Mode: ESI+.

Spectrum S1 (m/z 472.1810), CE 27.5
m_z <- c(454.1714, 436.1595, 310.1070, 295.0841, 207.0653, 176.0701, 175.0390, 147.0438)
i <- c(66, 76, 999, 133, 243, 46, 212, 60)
ann <- c("C21H28NO10+ loss of H2O", "C21H26NO9+ loss of 2 H2O", "C18H16NO4+", NA, "C11H11O4+", "C10H10NO2+", "C10H7O3+", "C9H7O2+")
Annotation: Best ion formula, uncertain: C21H30NO11+. Confidence 0.73.

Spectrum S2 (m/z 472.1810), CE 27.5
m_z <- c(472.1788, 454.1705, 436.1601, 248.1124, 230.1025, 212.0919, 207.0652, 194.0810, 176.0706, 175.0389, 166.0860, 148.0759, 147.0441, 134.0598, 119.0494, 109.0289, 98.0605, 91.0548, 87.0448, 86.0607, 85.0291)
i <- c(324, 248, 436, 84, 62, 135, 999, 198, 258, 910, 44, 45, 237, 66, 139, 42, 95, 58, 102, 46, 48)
ann <- c("C21H30NO11+ (precursor)", "C21H28NO10+ loss of H2O", "C21H26NO9+ loss of 2 H2O", "C10H18NO6+", "C10H16NO5+", "C10H14NO4+", "C11H11O4+", "C10H12NO3+", "C10H10NO2+", "C10H7O3+", "C9H12NO2+", "C9H10NO+", "C9H7O2+", "C8H8NO+", "C8H7O+", "C6H5O2+", "C5H8NO+", "C7H7+", "C4H7O2+", "C4H8NO+", "C4H5O2+")
Annotation: The ion is C21H30NO11+. Confidence 1.00.

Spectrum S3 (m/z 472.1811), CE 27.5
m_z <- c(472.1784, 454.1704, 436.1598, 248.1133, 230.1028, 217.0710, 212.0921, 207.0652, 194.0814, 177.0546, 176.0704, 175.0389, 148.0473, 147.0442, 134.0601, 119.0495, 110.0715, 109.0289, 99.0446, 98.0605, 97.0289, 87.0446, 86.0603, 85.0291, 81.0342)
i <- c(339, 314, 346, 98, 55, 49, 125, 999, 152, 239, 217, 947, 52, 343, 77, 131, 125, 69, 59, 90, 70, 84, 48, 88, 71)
ann <- c("C21H30NO11+ (precursor)", "C21H28NO10+ loss of H2O", "C21H26NO9+ loss of 2 H2O", "C10H18NO6+", "C10H16NO5+", "C9H13O6+", "C10H14NO4+", "C11H11O4+", "C10H12NO3+", "C10H9O3+", "C10H10NO2+", "C10H7O3+", NA, "C9H7O2+", "C8H8NO+", "C8H7O+", NA, "C6H5O2+", "C5H7O2+", "C5H8NO+", "C5H5O2+", "C4H7O2+", "C4H8NO+", "C4H5O2+", "C5H5O+")
Annotation: The ion is C21H30NO11+. Confidence 1.00.

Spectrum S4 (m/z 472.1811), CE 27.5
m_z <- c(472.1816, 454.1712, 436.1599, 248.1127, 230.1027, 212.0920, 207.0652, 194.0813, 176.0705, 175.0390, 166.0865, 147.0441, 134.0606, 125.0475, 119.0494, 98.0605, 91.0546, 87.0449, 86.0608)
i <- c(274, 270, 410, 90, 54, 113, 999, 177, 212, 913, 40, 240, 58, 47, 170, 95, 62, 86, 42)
ann <- c("C21H30NO11+ (precursor)", "C21H28NO10+ loss of H2O", "C21H26NO9+ loss of 2 H2O", "C10H18NO6+", "C10H16NO5+", "C10H14NO4+", "C11H11O4+", "C10H12NO3+", "C10H10NO2+", "C10H7O3+", "C9H12NO2+", "C9H7O2+", "C8H8NO+", NA, "C8H7O+", "C5H8NO+", "C7H7+", "C4H7O2+", "C4H8NO+")
Annotation: The ion is C21H30NO11+. Confidence 1.00.

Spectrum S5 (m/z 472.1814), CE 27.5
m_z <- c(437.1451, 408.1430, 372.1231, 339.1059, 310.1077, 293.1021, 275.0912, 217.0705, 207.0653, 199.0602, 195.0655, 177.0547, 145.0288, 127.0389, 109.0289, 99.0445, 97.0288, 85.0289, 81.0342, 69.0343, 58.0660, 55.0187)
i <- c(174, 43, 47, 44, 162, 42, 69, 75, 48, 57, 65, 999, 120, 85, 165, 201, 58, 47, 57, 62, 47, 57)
ann <- c("C21H25O10+ loss of H2O + NH3", NA, NA, NA, "C18H16NO4+", "C15H17O6+", "C15H15O5+", "C9H13O6+", "C11H11O4+", "C9H11O5+", "C10H11O4+", "C10H9O3+", "C9H5O2+", "C6H7O3+", "C6H5O2+", "C5H7O2+", "C5H5O2+", "C4H5O2+", "C5H5O+", "C4H5O+", NA, "C3H3O+")
Annotation: Likely formula C21H26O11 ([M+NH4]+, ion C21H30NO11+). Confidence 0.98.
Chance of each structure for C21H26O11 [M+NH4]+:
C=C(CCO)C(=O)OCC1OC(OC(=O)C=Cc2ccc(O)c(OC)c2)C(O)C(O)C1O (in silico): 8%
COc1cc(C=CC(=O)OCC2OC(OC3COC(=O)C3C)C(O)C(O)C2O)ccc1O (in silico): 8%
something else: 84%

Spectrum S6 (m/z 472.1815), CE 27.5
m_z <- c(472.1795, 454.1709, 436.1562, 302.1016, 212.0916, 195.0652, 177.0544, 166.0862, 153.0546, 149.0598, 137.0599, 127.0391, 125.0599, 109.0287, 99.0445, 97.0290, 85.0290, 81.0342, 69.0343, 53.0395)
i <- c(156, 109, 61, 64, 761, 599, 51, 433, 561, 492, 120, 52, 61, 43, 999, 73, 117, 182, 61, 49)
ann <- c("C21H30NO11+ (precursor)", "C21H28NO10+ loss of H2O", NA, NA, "C10H14NO4+", "C10H11O4+", "C10H9O3+", "C9H12NO2+", "C8H9O3+", "C9H9O2+", "C8H9O2+", "C6H7O3+", "C7H9O2+", "C6H5O2+", "C5H7O2+", "C5H5O2+", "C4H5O2+", "C5H5O+", "C4H5O+", "C4H5+")
Annotation: The ion is C21H30NO11+. Confidence 0.94.

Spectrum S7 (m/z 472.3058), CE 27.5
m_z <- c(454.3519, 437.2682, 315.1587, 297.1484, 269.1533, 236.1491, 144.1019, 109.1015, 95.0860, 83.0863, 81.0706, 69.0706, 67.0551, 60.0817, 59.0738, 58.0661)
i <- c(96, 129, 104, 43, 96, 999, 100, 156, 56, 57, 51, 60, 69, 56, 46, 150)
ann <- c(NA, "C28H37O4+ loss of H2O + NH3", "C19H23O4+", "C19H21O3+", "C18H21O2+", "C10H22NO5+", NA, "C8H13+", "C7H11+", "C6H11+", "C6H9+", "C5H9+", "C5H7+", NA, NA, NA)
Annotation: The ion is C28H42NO5+. Confidence 0.98.

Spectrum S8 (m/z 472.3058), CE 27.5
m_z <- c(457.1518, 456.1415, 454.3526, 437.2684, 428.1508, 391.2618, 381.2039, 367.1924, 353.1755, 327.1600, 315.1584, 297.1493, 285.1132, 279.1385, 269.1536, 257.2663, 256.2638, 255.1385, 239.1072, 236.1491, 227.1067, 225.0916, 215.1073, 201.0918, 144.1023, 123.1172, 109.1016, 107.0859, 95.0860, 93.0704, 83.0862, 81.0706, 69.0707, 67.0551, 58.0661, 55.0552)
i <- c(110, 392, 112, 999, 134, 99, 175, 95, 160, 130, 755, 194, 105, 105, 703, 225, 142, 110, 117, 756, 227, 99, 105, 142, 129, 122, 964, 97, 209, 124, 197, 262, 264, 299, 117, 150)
ann <- c(NA, NA, NA, "C28H37O4+ loss of H2O + NH3", NA, "C27H35O2+ loss of CH7NO3", NA, NA, NA, "C20H23O4+", "C19H23O4+", "C19H21O3+", "C17H17O4+", NA, "C18H21O2+", NA, "C16H34NO+", "C17H19O2+", "C16H15O2+", "C10H22NO5+", "C15H15O2+", "C15H13O2+", "C14H15O2+", "C13H13O2+", NA, "C9H15+", "C8H13+", "C8H11+", "C7H11+", "C7H9+", "C6H11+", "C6H9+", "C5H9+", "C5H7+", NA, "C4H7+")
Annotation: The ion is C28H42NO5+. Confidence 0.98.

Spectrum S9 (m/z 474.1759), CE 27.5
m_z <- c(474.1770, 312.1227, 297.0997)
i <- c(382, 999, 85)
ann <- c("C24H28NO9+ (precursor)", "C18H18NO4+", NA)
Annotation: The ion is C24H28NO9+. Confidence 0.91.

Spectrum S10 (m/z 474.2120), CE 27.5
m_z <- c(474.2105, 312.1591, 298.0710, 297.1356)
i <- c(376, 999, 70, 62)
ann <- c("C25H32NO8+ (precursor)", "C19H22NO3+", "C16H12NO5+", NA)
Annotation: Best ion formula, uncertain: C25H32NO8+. Confidence 0.83.

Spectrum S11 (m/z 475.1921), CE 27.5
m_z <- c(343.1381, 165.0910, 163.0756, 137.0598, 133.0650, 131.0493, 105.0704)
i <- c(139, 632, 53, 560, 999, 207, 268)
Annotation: No confident match or formula.

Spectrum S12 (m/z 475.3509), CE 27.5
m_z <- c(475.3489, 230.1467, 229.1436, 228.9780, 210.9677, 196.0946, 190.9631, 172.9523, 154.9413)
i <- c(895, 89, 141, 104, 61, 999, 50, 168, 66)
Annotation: Unassigned.

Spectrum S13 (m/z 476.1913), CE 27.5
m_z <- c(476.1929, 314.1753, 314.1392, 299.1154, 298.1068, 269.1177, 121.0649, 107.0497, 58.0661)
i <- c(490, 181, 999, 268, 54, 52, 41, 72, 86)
ann <- c("C24H30NO9+ (precursor)", "C19H24NO3+", "C18H20NO4+", "C17H17NO4+•", "C17H16NO4+", "C17H17O3+", "C8H9O+", "C7H7O+", "C3H8N+")
Annotation: The ion is C24H30NO9+. Confidence 0.97.

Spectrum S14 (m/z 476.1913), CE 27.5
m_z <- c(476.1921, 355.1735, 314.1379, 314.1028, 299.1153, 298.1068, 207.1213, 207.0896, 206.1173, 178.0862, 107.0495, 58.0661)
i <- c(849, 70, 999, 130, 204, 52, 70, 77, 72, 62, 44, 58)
ann <- c("C24H30NO9+ (precursor)", NA, "C18H20NO4+", "C17H16NO5+", "C17H17NO4+•", "C17H16NO4+", NA, NA, "C12H16NO2+", "C10H12NO2+", "C7H7O+", "C3H8N+")
Annotation: The ion is C24H30NO9+. Confidence 0.97.

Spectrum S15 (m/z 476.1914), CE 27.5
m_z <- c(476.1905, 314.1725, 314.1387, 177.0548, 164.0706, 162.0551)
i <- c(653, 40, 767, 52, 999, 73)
ann <- c("C24H30NO9+ (precursor)", NA, "C18H20NO4+", "C10H9O3+", "C9H10NO2+", "C9H8NO2+")
Annotation: Best ion formula, uncertain: C24H30NO9+. Confidence 0.84.

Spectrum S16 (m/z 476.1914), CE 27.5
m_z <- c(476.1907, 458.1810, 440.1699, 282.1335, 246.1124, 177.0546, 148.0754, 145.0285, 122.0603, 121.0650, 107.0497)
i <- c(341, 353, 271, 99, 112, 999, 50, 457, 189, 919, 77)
ann <- c("C24H30NO9+ (precursor)", "C24H28NO8+ loss of H2O", "C24H26NO7+ loss of 2 H2O", "C14H20NO5+", "C14H16NO3+", "C10H9O3+", "C9H10NO+", "C9H5O2+", "C7H8NO+", "C8H9O+", "C7H7O+")
Annotation: The ion is C24H30NO9+. Class: Cinnamic acids and derivatives. Confidence 1.00.

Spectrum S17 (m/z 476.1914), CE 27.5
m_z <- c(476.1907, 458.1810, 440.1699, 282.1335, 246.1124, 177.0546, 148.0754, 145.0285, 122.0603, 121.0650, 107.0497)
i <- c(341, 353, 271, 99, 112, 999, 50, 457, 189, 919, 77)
ann <- c("C24H30NO9+ (precursor)", "C24H28NO8+ loss of H2O", "C24H26NO7+ loss of 2 H2O", "C14H20NO5+", "C14H16NO3+", "C10H9O3+", "C9H10NO+", "C9H5O2+", "C7H8NO+", "C8H9O+", "C7H7O+")
Annotation: The ion is C24H30NO9+. Class: Cinnamic acids and derivatives. Confidence 1.00.

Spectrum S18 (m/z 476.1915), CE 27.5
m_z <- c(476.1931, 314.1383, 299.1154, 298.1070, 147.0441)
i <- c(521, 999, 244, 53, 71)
ann <- c("C24H30NO9+ (precursor)", "C18H20NO4+", "C17H17NO4+•", "C17H16NO4+", "C9H7O2+")
Annotation: The ion is C24H30NO9+. Confidence 0.97.

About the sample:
Study organism: Coptis chinensis
Instrument: Q Exactive
Dataset: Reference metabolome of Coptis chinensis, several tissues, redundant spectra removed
